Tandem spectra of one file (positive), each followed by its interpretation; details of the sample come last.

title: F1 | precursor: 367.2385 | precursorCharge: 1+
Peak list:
194.0951/4
206.0960/4 "C15H12N+"
207.1044/7 "C15H13N+•"
208.1105/5
236.1417/5
238.1466/13 "C16H18N2+•"
239.1509/4
261.1509/6 "C19H19N+•"
264.1753/8 "C19H22N+"
276.1749/17 "C20H22N+ (C3H9NO2 lost)"
277.1765/4
292.1934/5 "C20H24N2+•"
307.2171/11 "C21H27N2+ (C2H4O2 lost)"
367.2386/100 "precursor"
Call: [M+H]+, C23H30N2O2, C=CC(C)(C)c1[nH]c2cccc3c2c1CC1C3C(OC(C)=O)C(C)CN1C, Fumigaclavine C [level 2]. Class: Alkaloids and derivatives > Ergoline and derivatives. It comes off at 3.5 min.

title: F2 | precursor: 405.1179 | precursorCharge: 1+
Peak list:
269.0440/34 "C15H9O5+"
270.0491/14
271.0594/55 "C15H11O5+"
272.0639/6
283.0606/12 "C16H11O5+"
284.0659/15
285.0743/9
299.0912/11 "C17H15O5+"
327.0851/40 "C18H15O6+ (C2H6O3 lost)"
328.0888/9
345.0974/100 "C18H17O7+ (C2H4O2 lost)"
346.0997/23
387.1078/13 "C20H19O8+ (H2O lost)"
405.1157/9 "precursor"
Call: C20H21O9+; most likely C20H20O9 as [M+H]+. No structure assigned. Class: Benzopyrans. Estimated probability 0.97. It comes off at 3.5 min.

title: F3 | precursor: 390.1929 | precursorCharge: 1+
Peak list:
123.0783/2
130.0648/7 "C9H8N+"
156.0830/3
162.0304/6 "C7H4N3O2+"
163.0640/2
165.0787/5
192.0635/15 "C8H8N4O2+•"
193.0718/100 "C8H9N4O2+"
194.0743/10
198.1281/14 "C14H16N+"
285.0403/2
322.1311/49
323.1332/14
390.1943/17 "precursor"
Call: [M+H]+, C22H23N5O2, C=CC(C)(C)C12CC3C(=O)NC(=Cc4c[nH]cn4)C(=O)N3C1Nc1ccccc12, Roquefortine C [level 2]. Class: Organoheterocyclic compounds / Indoles and derivatives. It comes off at 3.5 min.

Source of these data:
Organism or sample type: Devriesia strelitziicola
Acquired on: impact HD
Preparation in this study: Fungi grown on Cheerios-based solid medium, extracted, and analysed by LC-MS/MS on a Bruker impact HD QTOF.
Material: fungal culture extract
Medium: Cheerios-based medium
Project: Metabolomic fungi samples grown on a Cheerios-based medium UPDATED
